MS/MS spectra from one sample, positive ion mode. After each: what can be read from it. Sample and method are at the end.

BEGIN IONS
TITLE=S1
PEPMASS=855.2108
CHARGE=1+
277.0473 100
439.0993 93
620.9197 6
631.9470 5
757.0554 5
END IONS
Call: Ion formula C42H40NaO18+; adduct and structure open. Likely class: Anthracenes. Elutes at 102 s.
Peak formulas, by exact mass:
  m/z 277.0473 C15H10NaO4+

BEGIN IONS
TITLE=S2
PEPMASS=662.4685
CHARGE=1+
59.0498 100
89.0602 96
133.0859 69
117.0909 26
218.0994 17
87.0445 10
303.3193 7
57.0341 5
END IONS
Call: Likely formula C31H64O13 ([M+NH4]+, ion C31H68NO13+). Likely class: Organooxygen compounds. Elutes at 199 s.
Structure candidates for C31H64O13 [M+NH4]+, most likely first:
  CC(CO)OCC(C)OCC(C)OCC(C)OCC(C)OCC(C)OCC(C)OCCOCCOCCOCCOCCO (in silico) (0.17)
  other (0.83)
Peak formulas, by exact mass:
  m/z 133.0859 C6H13O3+
  m/z 117.0909 C6H13O2+
  m/z 89.0602 C4H9O2+
  m/z 87.0445 C4H7O2+
  m/z 59.0498 C3H7O+
  m/z 57.0341 C3H5O+

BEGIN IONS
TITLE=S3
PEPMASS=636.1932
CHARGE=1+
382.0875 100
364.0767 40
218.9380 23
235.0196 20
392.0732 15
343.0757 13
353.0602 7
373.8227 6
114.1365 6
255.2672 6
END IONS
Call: Unassigned. Elutes at 104 s.

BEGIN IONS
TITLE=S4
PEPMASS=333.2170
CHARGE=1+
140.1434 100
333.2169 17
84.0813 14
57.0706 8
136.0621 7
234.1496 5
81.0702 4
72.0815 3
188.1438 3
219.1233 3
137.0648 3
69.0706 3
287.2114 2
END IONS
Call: Likely formula C19H28N2O3 ([M+H]+, ion C19H29N2O3+). Likely class: Carboxylic acids and derivatives. Elutes at 180 s.
Peak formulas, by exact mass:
  m/z 333.2169 C19H29N2O3+ precursor
  m/z 234.1496 C14H20NO2+ loss of C5H9NO
  m/z 140.1434 C9H18N+ loss of C10H11NO3
  m/z 84.0813 C5H10N+
  m/z 57.0706 C4H9+

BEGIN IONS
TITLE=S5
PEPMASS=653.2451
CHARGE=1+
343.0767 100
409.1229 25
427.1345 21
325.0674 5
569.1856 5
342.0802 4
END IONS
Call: Formula only (level 4): ion C23H43ClFN4O14+; adduct uncertain. Elutes at 103 s.
Peak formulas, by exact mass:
  m/z 569.1856 C21H34ClN4O12+ loss of C2H9FO2
  m/z 427.1345 C12H28ClN2O12+

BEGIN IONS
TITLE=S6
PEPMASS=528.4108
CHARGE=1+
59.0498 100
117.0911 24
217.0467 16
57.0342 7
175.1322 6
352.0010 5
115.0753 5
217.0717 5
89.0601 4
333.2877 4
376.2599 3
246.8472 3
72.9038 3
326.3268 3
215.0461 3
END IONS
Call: Likely formula C26H54O9 ([M+NH4]+, ion C26H58NO9+). Likely class: Organooxygen compounds. Elutes at 202 s.
Structure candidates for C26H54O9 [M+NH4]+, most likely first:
  CCOC(C)COC(C)COC(C)COC(C)COC(C)COC(C)COC(C)COC(C)CO (0.35)
  CCOCC(C)OCC(C)OCC(C)OCC(C)OCC(C)OCC(C)OCC(C)OCC(C)O (0.19)
  other (0.46)
Peak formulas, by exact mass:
  m/z 217.0717 C9H13O6+
  m/z 117.0911 C6H13O2+
  m/z 115.0753 C6H11O2+
  m/z 89.0601 C4H9O2+
  m/z 59.0498 C3H7O+
  m/z 57.0342 C3H5O+

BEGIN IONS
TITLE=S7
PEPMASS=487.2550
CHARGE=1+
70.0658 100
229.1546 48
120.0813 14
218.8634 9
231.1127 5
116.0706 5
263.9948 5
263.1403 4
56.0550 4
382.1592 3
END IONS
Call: Likely formula C25H34N4O6 ([M+H]+, ion C25H35N4O6+). Elutes at 160 s.
Structure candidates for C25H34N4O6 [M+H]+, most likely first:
  CCC(C)C(NC(=O)C1CCCN1C(=O)C(Cc1ccccc1)NC(=O)C1CCC(=O)N1)C(=O)O (in silico) (0.07)
  CC(C)CC(NC(=O)C1CCCN1C(=O)C(Cc1ccccc1)NC(=O)C1CCC(=O)N1)C(=O)O (in silico) (0.06)
  other (0.87)
Peak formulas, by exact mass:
  m/z 231.1127 C13H15N2O2+
  m/z 229.1546 C11H21N2O3+
  m/z 120.0813 C8H10N+
  m/z 116.0706 C5H10NO2+
  m/z 70.0658 C4H8N+

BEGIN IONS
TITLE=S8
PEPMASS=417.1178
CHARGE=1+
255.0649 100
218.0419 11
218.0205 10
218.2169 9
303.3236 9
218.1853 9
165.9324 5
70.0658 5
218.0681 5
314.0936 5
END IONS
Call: Ion formula C21H21O9+; adduct and structure open. Elutes at 82 s.
Structure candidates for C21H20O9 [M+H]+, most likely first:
  Daidzin, O=c1c(-c2ccc(O)cc2)coc2cc(OC3OC(CO)C(O)C(O)C3O)ccc12 (0.13)
  other (0.87)
Peak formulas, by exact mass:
  m/z 255.0649 C15H11O4+ loss of C6H10O5
  m/z 218.0419 C8H10O7+•

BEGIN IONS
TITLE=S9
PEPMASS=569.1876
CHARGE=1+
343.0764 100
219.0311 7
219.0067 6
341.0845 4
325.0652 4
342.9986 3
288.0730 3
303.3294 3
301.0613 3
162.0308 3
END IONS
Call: No annotation. Elutes at 108 s.

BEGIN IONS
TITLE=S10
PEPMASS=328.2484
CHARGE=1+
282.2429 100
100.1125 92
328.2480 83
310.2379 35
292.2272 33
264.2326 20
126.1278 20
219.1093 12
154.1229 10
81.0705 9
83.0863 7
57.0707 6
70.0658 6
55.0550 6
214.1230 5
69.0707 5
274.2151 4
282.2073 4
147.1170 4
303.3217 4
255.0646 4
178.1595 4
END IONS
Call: Likely formula C18H33NO4 ([M+H]+, ion C18H34NO4+). Elutes at 163 s.
Peak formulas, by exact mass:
  m/z 328.2480 C18H34NO4+ precursor
  m/z 310.2379 C18H32NO3+ loss of H2O
  m/z 292.2272 C18H30NO2+ loss of 2 H2O
  m/z 282.2429 C17H32NO2+ loss of CH2O2
  m/z 282.2073 C16H28NO3+ loss of C2H6O
  m/z 264.2326 C17H30NO+ loss of CH2O2 + H2O
  m/z 178.1595 C12H20N+ loss of C6H14O4
  m/z 154.1229 C9H16NO+ loss of C9H18O3
  m/z 147.1170 C11H15+ loss of C7H19NO4
  m/z 126.1278 C8H16N+
  m/z 100.1125 C6H14N+
  m/z 83.0863 C6H11+
  m/z 81.0705 C6H9+
  m/z 70.0658 C4H8N+
  m/z 69.0707 C5H9+
  m/z 57.0707 C4H9+
  m/z 55.0550 C4H7+

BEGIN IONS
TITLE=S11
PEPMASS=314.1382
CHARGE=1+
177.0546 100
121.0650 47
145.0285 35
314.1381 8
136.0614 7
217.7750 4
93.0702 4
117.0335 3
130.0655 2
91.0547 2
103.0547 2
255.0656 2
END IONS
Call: [M+H]+ of feruloyltyramine (C18H19NO4); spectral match. COc1cc(C=CC(=O)NCCc2ccc(O)cc2)ccc1O. Compound class: Benzenoids / Phenols. Elutes at 162 s.
Peak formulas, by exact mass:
  m/z 314.1381 C18H20NO4+ precursor
  m/z 177.0546 C10H9O3+ feruloyl acylium
  m/z 145.0285 C9H5O2+ loss of C9H15NO2
  m/z 121.0650 C8H9O+ (*CCc1ccc(O)cc1)
  m/z 117.0335 C8H5O+ loss of C10H15NO3
  m/z 103.0547 C8H7+
  m/z 93.0702 C7H9+
  m/z 91.0547 C7H7+ benzyl/tropylium

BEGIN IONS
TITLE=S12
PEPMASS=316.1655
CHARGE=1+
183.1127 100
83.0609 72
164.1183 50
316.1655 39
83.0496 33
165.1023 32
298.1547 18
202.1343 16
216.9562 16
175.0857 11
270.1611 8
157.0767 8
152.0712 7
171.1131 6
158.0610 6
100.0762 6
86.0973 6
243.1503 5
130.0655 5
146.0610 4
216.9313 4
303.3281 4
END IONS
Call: Ion formula C17H22N3O3+; adduct and structure open. Elutes at 95 s.
Peak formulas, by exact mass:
  m/z 316.1655 C17H22N3O3+ precursor
  m/z 270.1611 C16H20N3O+ loss of CH2O2
  m/z 243.1503 C15H19N2O+ loss of C2H3NO2
  m/z 202.1343 C12H16N3+ loss of C5H6O3
  m/z 183.1127 C9H15N2O2+ loss of C8H7NO
  m/z 171.1131 C8H15N2O2+ loss of C9H7NO
  m/z 165.1023 C9H13N2O+ loss of C8H9NO2
  m/z 164.1183 C9H14N3+ loss of C8H8O3
  m/z 158.0610 C10H8NO+ loss of C7H14N2O2
  m/z 157.0767 C10H9N2+ loss of C7H13NO3
  m/z 152.0712 C8H10NO2+ loss of C9H12N2O
  m/z 146.0610 C9H8NO+ loss of C8H14N2O2
  m/z 130.0655 C9H8N+ loss of C8H14N2O3
  m/z 100.0762 C5H10NO+
  m/z 86.0973 C5H12N+
  m/z 83.0609 C4H7N2+
  m/z 83.0496 C5H7O+

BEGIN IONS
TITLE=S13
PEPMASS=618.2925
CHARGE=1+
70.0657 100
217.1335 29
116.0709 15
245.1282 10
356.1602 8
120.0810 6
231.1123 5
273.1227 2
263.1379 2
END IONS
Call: Likely formula C33H39N5O7 ([M+H]+, ion C33H40N5O7+). Elutes at 177 s.
Structure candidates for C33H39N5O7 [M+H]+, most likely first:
  O=C1CCC(C(=O)NC(Cc2ccccc2)C(=O)N2CCCC2C(=O)NC(Cc2ccccc2)C(=O)N2CCCC2C(=O)O)N1 (in silico) (0.12)
  CC(O)C(=O)NC(Cc1c[nH]c2ccccc12)C(=O)N1CCCC1C(=O)NC(Cc1ccccc1)C(=O)N1CCCC1C(=O)O (in silico) (0.08)
  other (0.80)
Peak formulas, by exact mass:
  m/z 245.1282 C14H17N2O2+
  m/z 217.1335 C13H17N2O+
  m/z 120.0810 C8H10N+
  m/z 116.0709 C5H10NO2+
  m/z 70.0657 C4H8N+

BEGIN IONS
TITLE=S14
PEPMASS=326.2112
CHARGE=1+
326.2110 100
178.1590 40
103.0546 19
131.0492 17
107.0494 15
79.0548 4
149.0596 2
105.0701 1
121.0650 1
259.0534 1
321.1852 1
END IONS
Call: Ion formula C21H28NO2+; adduct and structure open. Likely class: Phenylpropanoic acids. Elutes at 189 s.
Peak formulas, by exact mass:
  m/z 326.2110 C21H28NO2+ precursor
  m/z 178.1590 C12H20N+ loss of C9H8O2
  m/z 149.0596 C9H9O2+ loss of C12H19N
  m/z 131.0492 C9H7O+ loss of C12H21NO
  m/z 107.0494 C7H7O+
  m/z 103.0546 C8H7+
  m/z 79.0548 C6H7+

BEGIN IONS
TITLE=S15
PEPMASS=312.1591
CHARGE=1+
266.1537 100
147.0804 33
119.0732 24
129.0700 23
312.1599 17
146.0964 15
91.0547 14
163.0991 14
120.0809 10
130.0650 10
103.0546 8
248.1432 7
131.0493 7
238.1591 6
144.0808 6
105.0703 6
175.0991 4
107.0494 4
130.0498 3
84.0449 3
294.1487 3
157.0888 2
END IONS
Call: Likely formula C19H21NO3 ([M+H]+, ion C19H22NO3+). Elutes at 146 s.
Peak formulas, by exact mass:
  m/z 312.1599 C19H22NO3+ precursor
  m/z 266.1537 C18H20NO+ loss of CH2O2
  m/z 248.1432 C18H18N+ loss of CH2O2 + H2O
  m/z 238.1591 C17H20N+ loss of C2H2O3
  m/z 163.0991 C10H13NO+•
  m/z 147.0804 C10H11O+ loss of C9H11NO2
  m/z 146.0964 C10H12N+ loss of C9H10O3
  m/z 144.0808 C10H10N+ loss of C9H12O3
  m/z 131.0493 C9H7O+ loss of C10H15NO2
  m/z 130.0650 C9H8N+ loss of C10H14O3
  m/z 129.0700 C10H9+ loss of C9H13NO3
  m/z 120.0809 C8H10N+ loss of C11H12O3
  m/z 119.0732 C8H9N+•
  m/z 105.0703 C8H9+
  m/z 103.0546 C8H7+
  m/z 91.0547 C7H7+

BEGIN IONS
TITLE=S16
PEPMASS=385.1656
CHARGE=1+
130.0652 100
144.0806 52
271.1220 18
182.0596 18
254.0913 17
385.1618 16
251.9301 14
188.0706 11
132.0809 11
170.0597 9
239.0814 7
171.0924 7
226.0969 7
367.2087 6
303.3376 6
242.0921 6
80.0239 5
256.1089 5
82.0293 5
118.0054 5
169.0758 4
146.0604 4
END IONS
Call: Likely formula C23H20N4O2 ([M+H]+, ion C23H21N4O2+). Elutes at 190 s.
Structure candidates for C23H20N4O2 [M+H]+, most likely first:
  O=C1NC(Cc2c[nH]c3ccccc23)C(=O)N2Cc3[nH]c4ccccc4c3CC12 (0.43)
  O=C1NC(Cc2cc3ccccc3[nH]2)C(=O)N2Cc3[nH]c4ccccc4c3CC12 (0.10)
  other (0.47)
Peak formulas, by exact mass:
  m/z 256.1089 C14H14N3O2+ loss of C9H7N
  m/z 242.0921 C13H12N3O2+ loss of C10H9N
  m/z 239.0814 C14H11N2O2+ loss of C9H10N2
  m/z 188.0706 C11H10NO2+ loss of C12H11N3
  m/z 171.0924 C11H11N2+
  m/z 170.0597 C11H8NO+
  m/z 169.0758 C11H9N2+
  m/z 146.0604 C9H8NO+
  m/z 144.0806 C10H10N+
  m/z 132.0809 C9H10N+
  m/z 130.0652 C9H8N+
  m/z 82.0293 C4H4NO+
  m/z 80.0239 C3H2N3+

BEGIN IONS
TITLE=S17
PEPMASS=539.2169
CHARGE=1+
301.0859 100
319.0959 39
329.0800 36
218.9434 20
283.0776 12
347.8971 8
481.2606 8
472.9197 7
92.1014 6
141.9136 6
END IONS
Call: Unassigned. Elutes at 96 s.

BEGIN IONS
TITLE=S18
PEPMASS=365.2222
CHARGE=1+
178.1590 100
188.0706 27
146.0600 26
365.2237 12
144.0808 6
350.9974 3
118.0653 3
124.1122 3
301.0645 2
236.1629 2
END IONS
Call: Ion formula C23H29N2O2+; adduct and structure open. Elutes at 198 s.
Peak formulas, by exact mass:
  m/z 365.2237 C23H29N2O2+ precursor
  m/z 188.0706 C11H10NO2+ loss of C12H19N
  m/z 178.1590 C12H20N+ loss of C11H9NO2
  m/z 146.0600 C9H8NO+
  m/z 144.0808 C10H10N+

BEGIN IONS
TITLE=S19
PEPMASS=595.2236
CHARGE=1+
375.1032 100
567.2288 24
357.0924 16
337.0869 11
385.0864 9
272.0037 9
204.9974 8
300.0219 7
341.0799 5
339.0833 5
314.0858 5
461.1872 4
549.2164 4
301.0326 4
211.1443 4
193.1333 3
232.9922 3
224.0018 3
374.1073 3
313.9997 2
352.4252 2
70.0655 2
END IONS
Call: Best formula C33H33F3N2O3S as [M+H]+; not identified further. Elutes at 99 s.
Peak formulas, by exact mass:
  m/z 567.2288 C32H34F3N2O2S+ loss of CO
  m/z 385.0864 C25H15F2S+
  m/z 314.0858 C17H16NO3S+

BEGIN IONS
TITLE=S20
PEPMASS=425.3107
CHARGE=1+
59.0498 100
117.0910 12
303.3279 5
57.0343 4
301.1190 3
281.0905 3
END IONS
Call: Best structure, with high confidence: PPG (7), CC(O)COC(C)COC(C)COC(C)COC(C)COC(C)COC(C)CO (C21H44O8, [M+H]+). Likely class: Organooxygen compounds. Elutes at 178 s.
Structure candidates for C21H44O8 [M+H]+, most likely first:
  PPG (7), CC(O)COC(C)COC(C)COC(C)COC(C)COC(C)COC(C)CO (0.96)
  other (0.04)
Peak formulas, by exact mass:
  m/z 117.0910 C6H13O2+
  m/z 59.0498 C3H7O+
  m/z 57.0343 C3H5O+

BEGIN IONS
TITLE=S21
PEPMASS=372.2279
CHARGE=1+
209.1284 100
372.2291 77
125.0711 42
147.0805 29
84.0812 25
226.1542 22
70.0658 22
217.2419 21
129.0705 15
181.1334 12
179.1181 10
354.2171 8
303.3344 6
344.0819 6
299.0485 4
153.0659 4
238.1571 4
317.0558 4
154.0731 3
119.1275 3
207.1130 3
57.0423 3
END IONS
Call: Likely formula C21H29N3O3 ([M+H]+, ion C21H30N3O3+). Elutes at 105 s.
Peak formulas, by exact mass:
  m/z 372.2291 C21H30N3O3+ precursor
  m/z 209.1284 C11H17N2O2+ loss of C10H13NO
  m/z 181.1334 C10H17N2O+ loss of C11H13NO2
  m/z 179.1181 C10H15N2O+ loss of C11H15NO2
  m/z 153.0659 C7H9N2O2+
  m/z 147.0805 C10H11O+
  m/z 129.0705 C10H9+
  m/z 125.0711 C6H9N2O+
  m/z 84.0812 C5H10N+
  m/z 70.0658 C4H8N+

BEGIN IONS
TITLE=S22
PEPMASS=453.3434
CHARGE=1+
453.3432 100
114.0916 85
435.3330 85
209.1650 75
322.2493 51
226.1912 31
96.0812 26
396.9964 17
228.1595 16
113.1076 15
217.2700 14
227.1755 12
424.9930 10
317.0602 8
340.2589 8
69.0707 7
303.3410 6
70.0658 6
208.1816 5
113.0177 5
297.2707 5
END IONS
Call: Ion formula C24H45N4O4+; adduct and structure open. Elutes at 106 s.
Peak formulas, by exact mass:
  m/z 453.3432 C24H45N4O4+ precursor
  m/z 435.3330 C24H43N4O3+ loss of H2O
  m/z 322.2493 C18H32N3O2+ loss of C6H13NO2
  m/z 228.1595 C12H22NO3+
  m/z 227.1755 C12H23N2O2+
  m/z 226.1912 C12H24N3O+
  m/z 209.1650 C12H21N2O+
  m/z 208.1816 C12H22N3+
  m/z 114.0916 C6H12NO+
  m/z 113.1076 C6H13N2+
  m/z 96.0812 C6H10N+
  m/z 70.0658 C4H8N+
  m/z 69.0707 C5H9+

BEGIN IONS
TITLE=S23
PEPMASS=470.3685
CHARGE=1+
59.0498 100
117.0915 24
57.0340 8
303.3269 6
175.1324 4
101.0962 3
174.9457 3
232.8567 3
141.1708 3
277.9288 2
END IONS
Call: Likely formula C23H48O8 ([M+NH4]+, ion C23H52NO8+). Likely class: Organooxygen compounds. Elutes at 186 s.
Structure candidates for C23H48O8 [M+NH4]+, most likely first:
  CCOCC(C)OCC(C)OCC(C)OCC(C)OCC(C)OCC(C)OCC(C)O (0.19)
  CCOC(C)COC(C)COC(C)COC(C)COC(C)COC(C)COC(C)CO (0.18)
  other (0.63)
Peak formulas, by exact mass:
  m/z 117.0915 C6H13O2+
  m/z 59.0498 C3H7O+
  m/z 57.0340 C3H5O+

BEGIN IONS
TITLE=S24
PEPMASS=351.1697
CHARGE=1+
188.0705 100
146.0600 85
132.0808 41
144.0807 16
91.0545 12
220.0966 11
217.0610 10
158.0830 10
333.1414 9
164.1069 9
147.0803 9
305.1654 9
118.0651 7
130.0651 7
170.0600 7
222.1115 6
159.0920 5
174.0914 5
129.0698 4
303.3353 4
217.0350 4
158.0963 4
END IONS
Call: Likely formula C21H22N2O3 ([M+H]+, ion C21H23N2O3+). Elutes at 161 s.
Peak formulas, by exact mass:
  m/z 305.1654 C20H21N2O+ loss of CH2O2
  m/z 220.0966 C12H14NO3+ loss of C9H9N
  m/z 217.0610 C11H9N2O3+ loss of C10H14
  m/z 188.0705 C11H10NO2+ loss of C10H13NO
  m/z 174.0914 C11H12NO+ loss of C10H11NO2
  m/z 170.0600 C11H8NO+ loss of C10H15NO2
  m/z 164.1069 C10H14NO+ loss of C11H9NO2
  m/z 159.0920 C10H11N2+ loss of C11H12O3
  m/z 147.0803 C10H11O+
  m/z 146.0600 C9H8NO+
  m/z 144.0807 C10H10N+
  m/z 132.0808 C9H10N+
  m/z 130.0651 C9H8N+
  m/z 129.0698 C10H9+
  m/z 118.0651 C8H8N+
  m/z 91.0545 C7H7+

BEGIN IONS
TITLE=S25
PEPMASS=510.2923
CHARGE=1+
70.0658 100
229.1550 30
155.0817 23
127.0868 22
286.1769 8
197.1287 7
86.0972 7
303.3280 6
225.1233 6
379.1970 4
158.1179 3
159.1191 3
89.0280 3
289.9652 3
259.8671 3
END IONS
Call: Likely formula C24H39N5O7 ([M+H]+, ion C24H40N5O7+). Elutes at 147 s.
Peak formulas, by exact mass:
  m/z 286.1769 C13H24N3O4+
  m/z 229.1550 C11H21N2O3+
  m/z 225.1233 C11H17N2O3+
  m/z 197.1287 C10H17N2O2+
  m/z 155.0817 C7H11N2O2+
  m/z 127.0868 C6H11N2O+
  m/z 86.0972 C5H12N+
  m/z 70.0658 C4H8N+

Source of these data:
Organism listed for the study: Staphylococcus
Mass spectrometer: Q Exactive HF
Preparation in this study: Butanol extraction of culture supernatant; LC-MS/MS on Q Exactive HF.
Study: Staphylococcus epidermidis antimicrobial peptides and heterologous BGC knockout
